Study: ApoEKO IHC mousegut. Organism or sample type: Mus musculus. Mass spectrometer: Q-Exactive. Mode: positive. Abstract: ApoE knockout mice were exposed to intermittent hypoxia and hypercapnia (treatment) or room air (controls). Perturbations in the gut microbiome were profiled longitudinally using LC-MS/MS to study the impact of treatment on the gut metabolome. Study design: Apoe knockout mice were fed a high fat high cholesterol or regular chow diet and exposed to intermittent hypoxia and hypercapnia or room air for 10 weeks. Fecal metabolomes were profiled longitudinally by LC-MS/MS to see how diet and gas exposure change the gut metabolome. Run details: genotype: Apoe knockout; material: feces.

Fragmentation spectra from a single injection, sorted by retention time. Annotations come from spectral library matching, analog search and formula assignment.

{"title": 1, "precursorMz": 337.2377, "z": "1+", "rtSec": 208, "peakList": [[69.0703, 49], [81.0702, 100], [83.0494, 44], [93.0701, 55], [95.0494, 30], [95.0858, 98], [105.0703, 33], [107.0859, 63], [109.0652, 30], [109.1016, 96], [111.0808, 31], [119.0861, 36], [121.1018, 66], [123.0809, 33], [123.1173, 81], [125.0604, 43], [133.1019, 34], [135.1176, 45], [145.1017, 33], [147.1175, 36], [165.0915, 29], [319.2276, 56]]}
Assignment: The ion is C20H33O4+.
Annotated peaks: 69.0703 C5H9+; 81.0702 C6H9+; 83.0494 C5H7O+; 93.0701 C7H9+; 95.0494 C6H7O+; 95.0858 C7H11+; 105.0703 C8H9+; 107.0859 C8H11+; 109.0652 C7H9O+; 109.1016 C8H13+; 111.0808 C7H11O+; 119.0861 C9H11+; 121.1018 C9H13+; 123.0809 C8H11O+; 123.1173 C9H15+; 125.0604 C7H9O2+; 133.1019 C10H13+; 135.1176 C10H15+; 145.1017 C11H13+; 147.1175 C11H15+; 165.0915 C10H13O2+; 319.2276 C20H31O3+ (loss of H2O)

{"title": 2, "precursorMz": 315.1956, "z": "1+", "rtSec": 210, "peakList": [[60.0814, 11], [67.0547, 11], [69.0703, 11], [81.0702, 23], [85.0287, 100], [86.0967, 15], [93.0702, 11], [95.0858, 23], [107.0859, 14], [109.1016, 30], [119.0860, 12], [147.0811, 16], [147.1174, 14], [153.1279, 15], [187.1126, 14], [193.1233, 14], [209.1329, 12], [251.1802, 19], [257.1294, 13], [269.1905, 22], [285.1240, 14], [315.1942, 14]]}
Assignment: Formula only (level 4): ion C20H27O3+; adduct uncertain.
Annotated peaks: 67.0547 C5H7+; 69.0703 C5H9+; 81.0702 C6H9+; 85.0287 C4H5O2+; 93.0702 C7H9+; 95.0858 C7H11+; 107.0859 C8H11+; 109.1016 C8H13+; 119.0860 C9H11+; 147.0811 C10H11O+; 147.1174 C11H15+; 153.1279 C10H17O+; 187.1126 C13H15O+; 193.1233 C12H17O2+; 209.1329 C16H17+; 251.1802 C19H23+ (loss of CH2O2 + H2O); 269.1905 C19H25O+ (loss of CH2O2); 315.1942 C20H27O3+ precursor

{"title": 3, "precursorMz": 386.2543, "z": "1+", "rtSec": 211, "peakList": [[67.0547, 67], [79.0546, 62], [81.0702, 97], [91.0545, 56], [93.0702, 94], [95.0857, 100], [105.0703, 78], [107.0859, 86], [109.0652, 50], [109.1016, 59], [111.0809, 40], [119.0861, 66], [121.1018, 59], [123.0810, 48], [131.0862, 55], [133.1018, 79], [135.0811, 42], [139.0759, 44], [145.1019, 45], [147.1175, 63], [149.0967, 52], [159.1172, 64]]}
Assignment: The ion is C20H36NO6+.
Annotated peaks: 67.0547 C5H7+; 79.0546 C6H7+; 81.0702 C6H9+; 91.0545 C7H7+; 93.0702 C7H9+; 95.0857 C7H11+; 105.0703 C8H9+; 107.0859 C8H11+; 109.0652 C7H9O+; 109.1016 C8H13+; 111.0809 C7H11O+; 119.0861 C9H11+; 121.1018 C9H13+; 123.0810 C8H11O+; 131.0862 C10H11+; 133.1018 C10H13+; 135.0811 C9H11O+; 139.0759 C8H11O2+; 145.1019 C11H13+; 147.1175 C11H15+; 149.0967 C10H13O+; 159.1172 C12H15+

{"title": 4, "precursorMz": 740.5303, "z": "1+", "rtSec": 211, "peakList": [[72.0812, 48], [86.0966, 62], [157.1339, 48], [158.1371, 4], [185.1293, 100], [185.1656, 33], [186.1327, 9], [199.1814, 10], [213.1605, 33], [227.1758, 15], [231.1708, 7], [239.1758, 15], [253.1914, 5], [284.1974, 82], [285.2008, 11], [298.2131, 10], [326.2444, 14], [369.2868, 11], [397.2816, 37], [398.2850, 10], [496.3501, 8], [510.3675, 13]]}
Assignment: Ion C37H70N7O8+, likely [M+H]+ of C37H69N7O8; structure open.
Annotated peaks: 72.0812 C4H10N+; 86.0966 C5H12N+; 157.1339 C8H17N2O+; 185.1293 C9H17N2O2+; 185.1656 C10H21N2O+; 199.1814 C11H23N2O+; 213.1605 C11H21N2O2+; 227.1758 C12H23N2O2+; 231.1708 C11H23N2O3+; 239.1758 C13H23N2O2+; 253.1914 C14H25N2O2+; 284.1974 C14H26N3O3+; 298.2131 C15H28N3O3+; 326.2444 C17H32N3O3+; 369.2868 C19H37N4O3+; 496.3501 C25H46N5O5+; 510.3675 C26H48N5O5+

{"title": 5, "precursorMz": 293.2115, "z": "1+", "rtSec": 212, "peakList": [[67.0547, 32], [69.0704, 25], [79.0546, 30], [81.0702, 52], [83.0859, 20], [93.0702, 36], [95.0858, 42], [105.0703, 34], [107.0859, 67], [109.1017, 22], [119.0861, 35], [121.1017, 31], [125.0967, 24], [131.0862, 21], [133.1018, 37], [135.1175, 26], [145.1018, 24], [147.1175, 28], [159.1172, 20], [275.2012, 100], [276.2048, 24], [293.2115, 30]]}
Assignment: The ion is C18H29O3+. Likely class: Fatty Acyls.
Annotated peaks: 67.0547 C5H7+; 69.0704 C5H9+; 79.0546 C6H7+; 81.0702 C6H9+; 83.0859 C6H11+; 93.0702 C7H9+; 95.0858 C7H11+; 105.0703 C8H9+; 107.0859 C8H11+; 109.1017 C8H13+; 119.0861 C9H11+; 121.1017 C9H13+; 125.0967 C8H13O+; 131.0862 C10H11+; 133.1018 C10H13+; 135.1175 C10H15+; 145.1018 C11H13+; 147.1175 C11H15+; 159.1172 C12H15+; 275.2012 C18H27O2+ (loss of H2O); 293.2115 C18H29O3+ precursor

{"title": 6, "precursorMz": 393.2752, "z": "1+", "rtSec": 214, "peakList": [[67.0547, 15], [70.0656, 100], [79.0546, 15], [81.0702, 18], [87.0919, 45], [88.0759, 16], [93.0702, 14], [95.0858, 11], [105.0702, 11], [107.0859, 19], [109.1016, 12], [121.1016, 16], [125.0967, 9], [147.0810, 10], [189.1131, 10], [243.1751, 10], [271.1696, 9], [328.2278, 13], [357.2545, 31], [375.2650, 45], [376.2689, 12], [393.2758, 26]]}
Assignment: Ion C22H37N2O4+, likely [M+H]+ of C22H36N2O4; structure open.
Annotated peaks: 67.0547 C5H7+; 70.0656 C4H8N+; 79.0546 C6H7+; 81.0702 C6H9+; 87.0919 C4H11N2+; 88.0759 C4H10NO+; 93.0702 C7H9+; 95.0858 C7H11+; 105.0702 C8H9+; 107.0859 C8H11+; 109.1016 C8H13+; 121.1016 C9H13+; 125.0967 C8H13O+; 147.0810 C10H11O+; 189.1131 C9H17O4+; 243.1751 C17H23O+; 328.2278 C21H30NO2+ (loss of CH7NO2); 357.2545 C22H33N2O2+ (loss of 2 H2O); 375.2650 C22H35N2O3+ (loss of H2O); 393.2758 C22H37N2O4+ precursor

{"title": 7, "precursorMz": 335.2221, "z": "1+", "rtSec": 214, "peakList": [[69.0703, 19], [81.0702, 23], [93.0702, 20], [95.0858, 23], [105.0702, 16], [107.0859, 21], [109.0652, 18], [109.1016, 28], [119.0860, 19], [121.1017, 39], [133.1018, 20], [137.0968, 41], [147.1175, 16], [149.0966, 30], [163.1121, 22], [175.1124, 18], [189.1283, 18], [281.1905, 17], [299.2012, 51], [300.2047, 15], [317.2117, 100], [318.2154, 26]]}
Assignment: Ion C20H31O4+, likely [M+H]+ of C20H30O4; structure open.
Candidates for C20H30O4 [M+H]+, with the chance of each: C=C(C)C1CCC23CCC4(CCC(C(=C)C)CC4(O)O2)OC3(O)C1: 0.20; CC(C)=C1CCC2(C)CCC3(OC(CC3C)CC3(C)OC3C1=O)O2: 0.09; trochelioid B, CC1=CCCC(C)(O)C(O)CCC(C)=CC2OC(=O)C(C)=C2CC1: 0.06; Cyathin S, CC(C)C1=C2C3CC4OC(O)(CC4CO)C3(C)CCC2(C)CC1=O: 0.06; something else: 0.59
Annotated peaks: 69.0703 C5H9+; 81.0702 C6H9+; 93.0702 C7H9+; 95.0858 C7H11+; 105.0702 C8H9+; 107.0859 C8H11+; 109.0652 C7H9O+; 109.1016 C8H13+; 119.0860 C9H11+; 121.1017 C9H13+; 133.1018 C10H13+; 137.0968 C9H13O+; 147.1175 C11H15+; 149.0966 C10H13O+; 163.1121 C11H15O+; 175.1124 C12H15O+; 189.1283 C13H17O+; 281.1905 C20H25O+ (loss of 3 H2O); 299.2012 C20H27O2+ (loss of 2 H2O); 317.2117 C20H29O3+ (loss of H2O)

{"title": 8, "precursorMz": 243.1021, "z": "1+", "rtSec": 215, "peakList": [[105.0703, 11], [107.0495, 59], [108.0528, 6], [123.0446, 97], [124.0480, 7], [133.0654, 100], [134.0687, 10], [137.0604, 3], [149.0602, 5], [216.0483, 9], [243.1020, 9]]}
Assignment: [M+H]+ of Equol (C15H14O3); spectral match. Oc1ccc(C2COc3cc(O)ccc3C2)cc1 A positional isomer or stereoisomer could give the same spectrum.
Annotated peaks: 105.0703 C8H9+; 107.0495 C7H7O+ hydroxybenzyl; 123.0446 C7H7O2+; 133.0654 C9H9O+; 137.0604 C8H9O2+; 149.0602 C9H9O2+ (*C1COc2cc(O)ccc2C1); 243.1020 C15H15O3+ precursor

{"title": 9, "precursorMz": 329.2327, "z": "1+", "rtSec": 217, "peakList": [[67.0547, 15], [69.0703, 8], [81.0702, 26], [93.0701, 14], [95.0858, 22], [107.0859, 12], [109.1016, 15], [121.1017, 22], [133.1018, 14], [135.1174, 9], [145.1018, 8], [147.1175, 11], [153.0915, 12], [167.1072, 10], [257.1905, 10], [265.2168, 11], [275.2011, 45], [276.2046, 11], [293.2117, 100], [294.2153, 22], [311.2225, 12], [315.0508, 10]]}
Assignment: The ion is C18H33O5+.
Annotated peaks: 67.0547 C5H7+; 69.0703 C5H9+; 81.0702 C6H9+; 93.0701 C7H9+; 95.0858 C7H11+; 107.0859 C8H11+; 109.1016 C8H13+; 121.1017 C9H13+; 133.1018 C10H13+; 135.1174 C10H15+; 145.1018 C11H13+; 147.1175 C11H15+; 153.0915 C9H13O2+; 167.1072 C10H15O2+; 257.1905 C18H25O+ (loss of H8O4); 265.2168 C17H29O2+ (loss of CH2O2 + H2O); 275.2011 C18H27O2+ (loss of 3 H2O); 293.2117 C18H29O3+ (loss of 2 H2O); 311.2225 C18H31O4+ (loss of H2O)

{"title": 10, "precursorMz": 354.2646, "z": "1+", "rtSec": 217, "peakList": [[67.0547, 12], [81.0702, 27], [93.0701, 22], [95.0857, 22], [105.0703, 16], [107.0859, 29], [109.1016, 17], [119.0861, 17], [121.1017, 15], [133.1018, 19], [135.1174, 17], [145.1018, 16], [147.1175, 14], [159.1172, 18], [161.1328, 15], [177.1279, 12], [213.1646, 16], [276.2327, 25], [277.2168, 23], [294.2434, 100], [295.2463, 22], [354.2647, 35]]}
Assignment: The ion is C20H36NO4+.
Annotated peaks: 67.0547 C5H7+; 81.0702 C6H9+; 93.0701 C7H9+; 95.0857 C7H11+; 105.0703 C8H9+; 107.0859 C8H11+; 109.1016 C8H13+; 119.0861 C9H11+; 121.1017 C9H13+; 133.1018 C10H13+; 135.1174 C10H15+; 145.1018 C11H13+; 147.1175 C11H15+; 159.1172 C12H15+; 161.1328 C12H17+; 177.1279 C12H17O+; 276.2327 C18H30NO+ (loss of C2H6O3); 277.2168 C18H29O2+ (loss of C2H7NO2); 294.2434 C18H32NO2+ (loss of C2H4O2); 354.2647 C20H36NO4+ precursor

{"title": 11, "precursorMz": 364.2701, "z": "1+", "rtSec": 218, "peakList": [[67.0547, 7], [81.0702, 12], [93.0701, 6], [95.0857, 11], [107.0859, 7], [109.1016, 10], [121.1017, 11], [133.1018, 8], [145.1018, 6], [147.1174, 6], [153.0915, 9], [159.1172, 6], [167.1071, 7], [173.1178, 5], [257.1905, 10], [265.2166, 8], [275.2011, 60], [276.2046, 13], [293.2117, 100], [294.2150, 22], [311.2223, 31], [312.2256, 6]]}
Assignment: Ion C18H38NO6+, likely [M+NH4]+ of C18H34O6; structure open.
Candidates for C18H34O6 [M+NH4]+, with the chance of each: Phloionic acid, O=C(O)CCCCCCCC(O)C(O)CCCCCCCC(=O)O: 0.46; something else: 0.54
Annotated peaks: 67.0547 C5H7+; 81.0702 C6H9+; 93.0701 C7H9+; 95.0857 C7H11+; 107.0859 C8H11+; 109.1016 C8H13+; 121.1017 C9H13+; 133.1018 C10H13+; 145.1018 C11H13+; 147.1174 C11H15+; 153.0915 C9H13O2+; 159.1172 C12H15+; 167.1071 C10H15O2+; 173.1178 C9H17O3+; 265.2166 C17H29O2+ (loss of CH9NO4); 275.2011 C18H27O2+ (loss of H11NO4); 293.2117 C18H29O3+ (loss of H9NO3); 311.2223 C18H31O4+ (loss of 2 H2O + NH3)

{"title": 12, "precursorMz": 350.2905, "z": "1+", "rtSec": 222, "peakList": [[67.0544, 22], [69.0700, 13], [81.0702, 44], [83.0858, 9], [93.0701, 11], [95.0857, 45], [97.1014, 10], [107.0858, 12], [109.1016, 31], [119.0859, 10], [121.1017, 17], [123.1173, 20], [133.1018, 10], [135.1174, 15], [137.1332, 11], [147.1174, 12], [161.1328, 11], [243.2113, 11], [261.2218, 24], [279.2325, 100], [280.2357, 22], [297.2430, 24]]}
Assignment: Ion C18H40NO5+, likely [M+NH4]+ of C18H36O5; structure open.
Candidates for C18H36O5 [M+NH4]+, with the chance of each: Isophloionolic acid, O=C(O)CCCCCCCC(O)C(O)CCCCCCCCO: 0.19; something else: 0.81
Annotated peaks: 67.0544 C5H7+; 69.0700 C5H9+; 81.0702 C6H9+; 83.0858 C6H11+; 93.0701 C7H9+; 95.0857 C7H11+; 97.1014 C7H13+; 107.0858 C8H11+; 109.1016 C8H13+; 119.0859 C9H11+; 121.1017 C9H13+; 123.1173 C9H15+; 133.1018 C10H13+; 135.1174 C10H15+; 137.1332 C10H17+; 147.1174 C11H15+; 161.1328 C12H17+; 261.2218 C18H29O+ (loss of H11NO4); 279.2325 C18H31O2+ (loss of H9NO3); 297.2430 C18H33O3+ (loss of 2 H2O + NH3)
